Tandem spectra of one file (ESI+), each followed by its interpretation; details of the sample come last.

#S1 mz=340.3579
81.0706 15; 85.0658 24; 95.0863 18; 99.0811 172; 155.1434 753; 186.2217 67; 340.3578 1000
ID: Ion formula C22H46NO+; adduct and structure open. RT = 561 s.
Peak assignments: 99.0811 C6H11O+ | 155.1434 C10H19O+ | 186.2217 C12H28N+ | 340.3578 C22H46NO+ precursor

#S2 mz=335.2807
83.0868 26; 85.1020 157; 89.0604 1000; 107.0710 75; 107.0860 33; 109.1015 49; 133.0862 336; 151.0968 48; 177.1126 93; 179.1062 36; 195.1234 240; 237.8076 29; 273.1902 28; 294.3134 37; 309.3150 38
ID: C18H39O5+; most likely C18H38O5 as [M+H]+. No structure assigned. Likely class: Organooxygen compounds. RT = 572 s.
Possible structures for C18H38O5 [M+H]+ (probability): 0.30 2-[2-[2-(2-decoxyethoxy)ethoxy]ethoxy]ethanol, CCCCCCCCCCOCCOCCOCCOCCO | 0.07 2-[2-[2-[2-(3-methylnonoxy)ethoxy]ethoxy]ethoxy]ethanol, CCCCCCC(C)CCOCCOCCOCCOCCO | 0.06 2-[2-[2-[2-(8-methylnonoxy)ethoxy]ethoxy]ethoxy]ethanol, CC(C)CCCCCCCOCCOCCOCCOCCO | 0.03 2-[2-[2-[2-(7-methylnonoxy)ethoxy]ethoxy]ethoxy]ethanol, CCC(C)CCCCCCOCCOCCOCCOCCO | 0.54 not listed
Peak assignments: 85.1020 C6H13+ | 107.0710 C4H11O3+ | 109.1015 C8H13+ | 151.0968 C6H15O4+ | 195.1234 C8H19O5+

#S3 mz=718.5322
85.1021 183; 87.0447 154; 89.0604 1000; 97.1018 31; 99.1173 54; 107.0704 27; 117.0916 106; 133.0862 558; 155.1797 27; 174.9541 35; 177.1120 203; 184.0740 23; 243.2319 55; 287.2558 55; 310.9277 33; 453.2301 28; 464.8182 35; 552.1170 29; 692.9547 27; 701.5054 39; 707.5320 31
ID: C35H76NO13+; most likely C35H72O13 as [M+NH4]+. No structure assigned. Likely class: Organooxygen compounds. RT = 582 s.
Possible structures for C35H72O13 [M+NH4]+ (probability): 0.48 CCCCCCCCCCCOCCOCCOCCOCCOCCOCCOCCOCCOCCOCCOCCOCCO | 0.52 not listed
Peak assignments: 85.1021 C6H13+ | 87.0447 C4H7O2+ | 89.0604 C4H9O2+ | 99.1173 C7H15+ | 117.0916 C6H13O2+ | 133.0862 C6H13O3+ | 177.1120 C8H17O4+ | 243.2319 C15H31O2+

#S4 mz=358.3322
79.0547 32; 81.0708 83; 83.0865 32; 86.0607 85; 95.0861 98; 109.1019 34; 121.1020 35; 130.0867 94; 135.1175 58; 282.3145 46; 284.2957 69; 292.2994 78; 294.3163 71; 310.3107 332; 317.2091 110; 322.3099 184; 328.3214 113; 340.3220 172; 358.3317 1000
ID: Ion formula C21H44NO3+; adduct and structure open. RT = 584 s.
Peak assignments: 79.0547 C6H7+ | 81.0708 C6H9+ | 83.0865 C6H11+ | 86.0607 C4H8NO+ | 95.0861 C7H11+ | 109.1019 C8H13+ | 121.1020 C9H13+ | 130.0867 C6H12NO2+ | 135.1175 C10H15+ | 284.2957 C18H38NO+ | 294.3163 C20H40N+ | 310.3107 C20H40NO+ | 328.3214 C20H42NO2+ | 340.3220 C21H42NO2+ | 358.3317 C21H44NO3+ precursor

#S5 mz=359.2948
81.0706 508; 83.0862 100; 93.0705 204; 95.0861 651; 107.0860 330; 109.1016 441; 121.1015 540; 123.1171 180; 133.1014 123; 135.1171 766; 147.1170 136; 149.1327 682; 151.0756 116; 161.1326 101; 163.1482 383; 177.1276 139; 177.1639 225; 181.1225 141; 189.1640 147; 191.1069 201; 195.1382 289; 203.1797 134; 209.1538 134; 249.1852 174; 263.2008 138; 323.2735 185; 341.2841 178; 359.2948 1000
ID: Ion formula C24H39O2+; adduct and structure open. Likely class: Steroids and steroid derivatives. RT = 591 s.
Peak assignments: 81.0706 C6H9+ | 83.0862 C6H11+ | 93.0705 C7H9+ | 95.0861 C7H11+ | 107.0860 C8H11+ | 109.1016 C8H13+ | 121.1015 C9H13+ | 123.1171 C9H15+ | 133.1014 C10H13+ | 135.1171 C10H15+ | 147.1170 C11H15+ | 149.1327 C11H17+ | 151.0756 C9H11O2+ | 161.1326 C12H17+ | 163.1482 C12H19+ | 177.1276 C12H17O+ | 177.1639 C13H21+ | 181.1225 C11H17O2+ | 189.1640 C14H21+ | 191.1069 C12H15O2+ | 195.1382 C12H19O2+ | 203.1797 C15H23+ | 209.1538 C13H21O2+ | 249.1852 C16H25O2+ | 263.2008 C17H27O2+ | 323.2735 C24H35+ | 341.2841 C24H37O+ | 359.2948 C24H39O2+ precursor

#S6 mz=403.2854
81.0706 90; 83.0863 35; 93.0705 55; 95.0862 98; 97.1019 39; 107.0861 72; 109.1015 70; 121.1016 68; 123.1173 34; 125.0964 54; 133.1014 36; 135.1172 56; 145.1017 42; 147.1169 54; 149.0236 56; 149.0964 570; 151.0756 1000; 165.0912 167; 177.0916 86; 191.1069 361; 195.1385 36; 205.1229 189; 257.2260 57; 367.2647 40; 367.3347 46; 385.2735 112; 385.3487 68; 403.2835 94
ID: Ion formula C25H39O4+; adduct and structure open. Likely class: Prenol lipids. RT = 605 s.
Peak assignments: 81.0706 C6H9+ | 93.0705 C7H9+ | 95.0862 C7H11+ | 107.0861 C8H11+ | 109.1015 C8H13+ | 121.1016 C9H13+ | 125.0964 C8H13O+ | 135.1172 C10H15+ | 145.1017 C11H13+ | 147.1169 C11H15+ | 149.0236 C8H5O3+ | 149.0964 C10H13O+ | 151.0756 C9H11O2+ | 165.0912 C10H13O2+ | 177.0916 C11H13O2+ | 191.1069 C12H15O2+ | 205.1229 C13H17O2+ | 257.2260 C19H29+ | 367.2647 C25H35O2+ | 385.2735 C25H37O3+ | 403.2835 C25H39O4+ precursor

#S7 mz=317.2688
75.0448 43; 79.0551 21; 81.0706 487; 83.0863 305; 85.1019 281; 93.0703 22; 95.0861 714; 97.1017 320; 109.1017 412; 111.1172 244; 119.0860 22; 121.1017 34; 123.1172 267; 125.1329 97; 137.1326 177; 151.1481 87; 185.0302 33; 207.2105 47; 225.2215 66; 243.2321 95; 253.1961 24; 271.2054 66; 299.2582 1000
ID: Lipid MG 15:0 (C18H36O4, [M+H]+); chains and positions are not fixed. RT = 611 s.
Peak assignments: 75.0448 C3H7O2+ | 81.0706 C6H9+ | 83.0863 C6H11+ | 85.1019 C6H13+ | 95.0861 C7H11+ | 97.1017 C7H13+ | 109.1017 C8H13+ | 111.1172 C8H15+ | 123.1172 C9H15+ | 125.1329 C9H17+ | 137.1326 C10H17+ | 151.1481 C11H19+ | 207.2105 C15H27+ | 225.2215 C15H29O+ | 243.2321 C15H31O2+ | 299.2582 C18H35O3+

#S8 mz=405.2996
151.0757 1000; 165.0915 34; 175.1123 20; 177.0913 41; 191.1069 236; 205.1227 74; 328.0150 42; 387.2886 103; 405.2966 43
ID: Ion formula C25H41O4+; adduct and structure open. Likely class: Prenol lipids. RT = 612 s.
Peak assignments: 151.0757 C9H11O2+ | 177.0913 C11H13O2+ | 191.1069 C12H15O2+ | 205.1227 C13H17O2+ | 405.2966 C25H41O4+ precursor

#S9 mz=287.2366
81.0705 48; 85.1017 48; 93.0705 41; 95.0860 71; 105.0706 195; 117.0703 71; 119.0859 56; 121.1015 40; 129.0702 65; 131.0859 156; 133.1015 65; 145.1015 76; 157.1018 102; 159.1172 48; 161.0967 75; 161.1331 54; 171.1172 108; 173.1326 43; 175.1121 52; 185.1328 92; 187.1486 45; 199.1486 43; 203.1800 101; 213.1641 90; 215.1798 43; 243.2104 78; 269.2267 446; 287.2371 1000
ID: Ion formula C20H31O+; adduct and structure open. RT = 627 s.
Peak assignments: 81.0705 C6H9+ | 85.1017 C6H13+ | 93.0705 C7H9+ | 95.0860 C7H11+ | 105.0706 C8H9+ | 117.0703 C9H9+ | 119.0859 C9H11+ | 121.1015 C9H13+ | 129.0702 C10H9+ | 131.0859 C10H11+ | 133.1015 C10H13+ | 145.1015 C11H13+ | 157.1018 C12H13+ | 159.1172 C12H15+ | 161.0967 C11H13O+ | 161.1331 C12H17+ | 171.1172 C13H15+ | 173.1326 C13H17+ | 175.1121 C12H15O+ | 185.1328 C14H17+ | 187.1486 C14H19+ | 199.1486 C15H19+ | 203.1800 C15H23+ | 213.1641 C16H21+ | 215.1798 C16H23+ | 243.2104 C18H27+ | 269.2267 C20H29+ | 287.2371 C20H31O+ precursor

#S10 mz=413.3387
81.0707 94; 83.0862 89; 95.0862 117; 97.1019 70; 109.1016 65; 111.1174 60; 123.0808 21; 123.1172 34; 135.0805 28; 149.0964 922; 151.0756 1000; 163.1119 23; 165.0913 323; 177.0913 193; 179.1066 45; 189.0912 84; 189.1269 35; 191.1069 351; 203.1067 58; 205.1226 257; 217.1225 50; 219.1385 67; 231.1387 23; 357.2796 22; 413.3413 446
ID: Ion C23H45N2O4+; neutral C23H44N2O4, RDBE 3; structure open. RT = 647 s.
Peak assignments: 81.0707 C6H9+ | 83.0862 C6H11+ | 95.0862 C7H11+ | 97.1019 C7H13+ | 109.1016 C8H13+ | 111.1174 C8H15+ | 149.0964 C10H13O+ | 151.0756 C9H11O2+ | 165.0913 C10H13O2+ | 177.0913 C11H13O2+ | 179.1066 C11H15O2+ | 189.0912 C12H13O2+ | 191.1069 C12H15O2+ | 203.1067 C13H15O2+ | 205.1226 C13H17O2+ | 217.1225 C14H17O2+ | 219.1385 C14H19O2+ | 413.3413 C23H45N2O4+ precursor

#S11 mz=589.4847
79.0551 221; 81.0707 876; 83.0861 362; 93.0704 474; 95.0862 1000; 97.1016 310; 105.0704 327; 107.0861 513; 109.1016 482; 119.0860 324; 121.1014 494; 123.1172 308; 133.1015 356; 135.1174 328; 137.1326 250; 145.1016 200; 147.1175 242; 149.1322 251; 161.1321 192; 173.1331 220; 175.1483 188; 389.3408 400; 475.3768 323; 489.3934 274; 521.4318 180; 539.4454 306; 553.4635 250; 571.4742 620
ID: Tentative composition C37H65O5+. Another ion of the same compound would help confirm this. RT = 680 s.
Peak assignments: 79.0551 C6H7+ | 81.0707 C6H9+ | 83.0861 C6H11+ | 93.0704 C7H9+ | 95.0862 C7H11+ | 97.1016 C7H13+ | 105.0704 C8H9+ | 107.0861 C8H11+ | 109.1016 C8H13+ | 119.0860 C9H11+ | 121.1014 C9H13+ | 123.1172 C9H15+ | 133.1015 C10H13+ | 135.1174 C10H15+ | 137.1326 C10H17+ | 145.1016 C11H13+ | 147.1175 C11H15+ | 149.1322 C11H17+ | 161.1321 C12H17+ | 173.1331 C13H17+ | 175.1483 C13H19+ | 389.3408 C26H45O2+ | 489.3934 C31H53O4+ | 539.4454 C36H59O3+ | 553.4635 C37H61O3+ | 571.4742 C37H63O4+

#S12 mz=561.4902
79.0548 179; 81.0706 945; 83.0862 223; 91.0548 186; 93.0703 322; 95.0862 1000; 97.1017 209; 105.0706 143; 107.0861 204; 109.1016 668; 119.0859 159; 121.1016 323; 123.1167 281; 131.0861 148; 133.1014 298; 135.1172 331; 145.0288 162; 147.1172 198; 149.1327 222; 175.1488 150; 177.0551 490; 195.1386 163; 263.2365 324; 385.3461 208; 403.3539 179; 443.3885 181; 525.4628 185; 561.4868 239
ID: Ion formula C36H65O4+; adduct and structure open. Likely class: Fatty Acyls. RT = 681 s.
Peak assignments: 79.0548 C6H7+ | 81.0706 C6H9+ | 83.0862 C6H11+ | 91.0548 C7H7+ | 93.0703 C7H9+ | 95.0862 C7H11+ | 97.1017 C7H13+ | 105.0706 C8H9+ | 107.0861 C8H11+ | 109.1016 C8H13+ | 119.0859 C9H11+ | 121.1016 C9H13+ | 123.1167 C9H15+ | 131.0861 C10H11+ | 133.1014 C10H13+ | 135.1172 C10H15+ | 145.0288 C9H5O2+ | 147.1172 C11H15+ | 149.1327 C11H17+ | 175.1488 C13H19+ | 177.0551 C10H9O3+ | 195.1386 C12H19O2+ | 385.3461 C27H45O+ | 443.3885 C30H51O2+ | 561.4868 C36H65O4+ precursor

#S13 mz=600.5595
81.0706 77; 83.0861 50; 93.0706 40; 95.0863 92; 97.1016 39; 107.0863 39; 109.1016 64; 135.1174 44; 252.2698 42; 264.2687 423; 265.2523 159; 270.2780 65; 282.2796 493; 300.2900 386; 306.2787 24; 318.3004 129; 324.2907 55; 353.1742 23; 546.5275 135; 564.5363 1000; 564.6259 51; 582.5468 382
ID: C36H74NO5+; most likely C36H73NO5 as [M+H]+. No structure assigned. RT = 683 s.
Peak assignments: 81.0706 C6H9+ | 83.0861 C6H11+ | 93.0706 C7H9+ | 95.0863 C7H11+ | 109.1016 C8H13+ | 135.1174 C10H15+ | 252.2698 C17H34N+ | 264.2687 C18H34N+ | 265.2523 C18H33O+ | 282.2796 C18H36NO+ | 300.2900 C18H38NO2+ | 318.3004 C18H40NO3+ | 324.2907 C20H38NO2+ | 546.5275 C36H68NO2+ | 564.5363 C36H70NO3+ | 582.5468 C36H72NO4+

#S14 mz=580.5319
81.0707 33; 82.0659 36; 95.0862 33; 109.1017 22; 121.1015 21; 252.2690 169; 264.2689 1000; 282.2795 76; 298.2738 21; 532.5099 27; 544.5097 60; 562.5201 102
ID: C36H70NO4+; most likely C36H69NO4 as [M+H]+. No structure assigned. Likely class: Fatty Acyls. RT = 695 s.
Peak assignments: 252.2690 C17H34N+ | 264.2689 C18H34N+ | 282.2795 C18H36NO+ | 544.5097 C36H66NO2+ | 562.5201 C36H68NO3+

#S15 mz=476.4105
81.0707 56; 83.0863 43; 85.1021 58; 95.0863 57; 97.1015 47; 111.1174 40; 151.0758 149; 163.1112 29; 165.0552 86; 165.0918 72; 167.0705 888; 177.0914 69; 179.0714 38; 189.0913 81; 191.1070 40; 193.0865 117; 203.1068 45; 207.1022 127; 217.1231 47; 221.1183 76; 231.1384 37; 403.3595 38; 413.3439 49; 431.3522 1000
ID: Formula C30H53NO3 ([M+H]+), rings plus double bonds: 5. No structure assigned. RT = 702 s.
Peak assignments: 81.0707 C6H9+ | 83.0863 C6H11+ | 85.1021 C6H13+ | 95.0863 C7H11+ | 97.1015 C7H13+ | 151.0758 C9H11O2+ | 165.0552 C9H9O3+ | 165.0918 C10H13O2+ | 167.0705 C9H11O3+ | 177.0914 C11H13O2+ | 189.0913 C12H13O2+ | 193.0865 C11H13O3+ | 203.1068 C13H15O2+ | 207.1022 C12H15O3+ | 217.1231 C14H17O2+ | 221.1183 C13H17O3+ | 413.3439 C28H45O2+ | 431.3522 C28H47O3+

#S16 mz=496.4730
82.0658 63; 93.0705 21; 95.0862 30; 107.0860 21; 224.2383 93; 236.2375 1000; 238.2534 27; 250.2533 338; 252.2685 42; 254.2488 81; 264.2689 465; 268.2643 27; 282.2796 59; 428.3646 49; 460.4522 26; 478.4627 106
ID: [M+H]+ of Cer 31:1;O2, C31H61NO3 (rule-based lipid annotation). Sum composition; the individual chains are not resolved. RT = 711 s.
Peak assignments: 82.0658 C5H8N+ | 224.2383 C15H30N+ | 236.2375 C16H30N+ | 250.2533 C17H32N+ | 252.2685 C17H34N+ | 254.2488 C16H32NO+ | 264.2689 C18H34N+ | 282.2796 C18H36NO+ | 478.4627 C31H60NO2+

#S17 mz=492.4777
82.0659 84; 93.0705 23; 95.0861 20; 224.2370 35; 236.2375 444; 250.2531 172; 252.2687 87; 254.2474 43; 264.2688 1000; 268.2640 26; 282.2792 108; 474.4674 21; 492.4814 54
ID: Lipid: Cer 32:1;O2 (C32H63NO3, [M+H-H2O]+). Sum composition; the individual chains are not resolved. RT = 732 s.
Peak assignments: 82.0659 C5H8N+ | 236.2375 C16H30N+ | 250.2531 C17H32N+ | 252.2687 C17H34N+ | 264.2688 C18H34N+ | 282.2792 C18H36NO+ | 492.4814 C32H62NO2+ precursor

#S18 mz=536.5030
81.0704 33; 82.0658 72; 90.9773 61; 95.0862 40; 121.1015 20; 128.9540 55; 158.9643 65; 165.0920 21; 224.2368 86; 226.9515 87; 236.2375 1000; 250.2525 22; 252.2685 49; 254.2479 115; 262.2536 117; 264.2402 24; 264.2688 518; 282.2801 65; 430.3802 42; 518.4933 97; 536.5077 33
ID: ceramide; Cer 34:2;O2; C34H65NO3; [M+H]+. Only the total of carbons and double bonds is known. RT = 738 s.
Peak assignments: 82.0658 C5H8N+ | 95.0862 C7H11+ | 236.2375 C16H30N+ | 252.2685 C17H34N+ | 254.2479 C16H32NO+ | 262.2536 C18H32N+ | 264.2688 C18H34N+ | 282.2801 C18H36NO+ | 518.4933 C34H64NO2+ | 536.5077 C34H66NO3+ precursor

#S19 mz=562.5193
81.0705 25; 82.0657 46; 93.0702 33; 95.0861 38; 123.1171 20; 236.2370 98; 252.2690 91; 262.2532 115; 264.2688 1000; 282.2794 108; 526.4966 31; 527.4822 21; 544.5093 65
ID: Cer 18:1;O2/18:2, C36H67NO3, [M+H]+; ceramide by its class-specific fragments. Double-bond positions are not determined. RT = 744 s.
Peak assignments: 82.0657 C5H8N+ | 236.2370 C16H30N+ | 252.2690 C17H34N+ | 262.2532 C18H32N+ | 264.2688 C18H34N+ | 282.2794 C18H36NO+ | 544.5093 C36H66NO2+

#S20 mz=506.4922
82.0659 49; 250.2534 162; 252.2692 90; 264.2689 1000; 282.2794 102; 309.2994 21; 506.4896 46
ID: Lipid: Cer 18:1;O2/15:0 (C33H65NO3, [M+H-H2O]+). RT = 763 s.
Peak assignments: 82.0659 C5H8N+ | 250.2534 C17H32N+ | 252.2692 C17H34N+ | 264.2689 C18H34N+ | 282.2794 C18H36NO+ | 506.4896 C33H64NO2+ precursor

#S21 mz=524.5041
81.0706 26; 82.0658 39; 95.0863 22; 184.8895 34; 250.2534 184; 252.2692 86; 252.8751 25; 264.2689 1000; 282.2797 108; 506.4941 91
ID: Head-group and chain ions give ceramide: Cer 18:1;O2/15:0, C33H65NO3, [M+H]+. RT = 767 s.
Peak assignments: 250.2534 C17H32N+ | 252.2692 C17H34N+ | 264.2689 C18H34N+ | 282.2797 C18H36NO+ | 506.4941 C33H64NO2+

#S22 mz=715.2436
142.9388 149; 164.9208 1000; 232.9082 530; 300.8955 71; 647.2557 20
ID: No annotation. RT = 768 s

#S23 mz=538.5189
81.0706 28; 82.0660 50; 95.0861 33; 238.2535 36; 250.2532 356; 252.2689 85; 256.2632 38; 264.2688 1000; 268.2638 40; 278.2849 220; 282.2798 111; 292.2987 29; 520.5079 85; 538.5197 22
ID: Cer 34:1;O2, C34H67NO3, [M+H]+; ceramide by its class-specific fragments. Sum composition; the individual chains are not resolved. RT = 782 s.
Peak assignments: 82.0660 C5H8N+ | 250.2532 C17H32N+ | 252.2689 C17H34N+ | 264.2688 C18H34N+ | 268.2638 C17H34NO+ | 278.2849 C19H36N+ | 282.2798 C18H36NO+ | 538.5197 C34H68NO3+ precursor

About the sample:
Organism or sample type: Mus musculus
Mass spectrometer: Q Exactive
Study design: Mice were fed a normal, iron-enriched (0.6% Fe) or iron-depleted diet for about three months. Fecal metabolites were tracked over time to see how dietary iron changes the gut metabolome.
Time: day 96
Health: healthy
Material: feces
Method: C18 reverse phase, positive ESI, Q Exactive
Treatment: iron-deficient diet
Extract: methanol-water (4:1)
Project: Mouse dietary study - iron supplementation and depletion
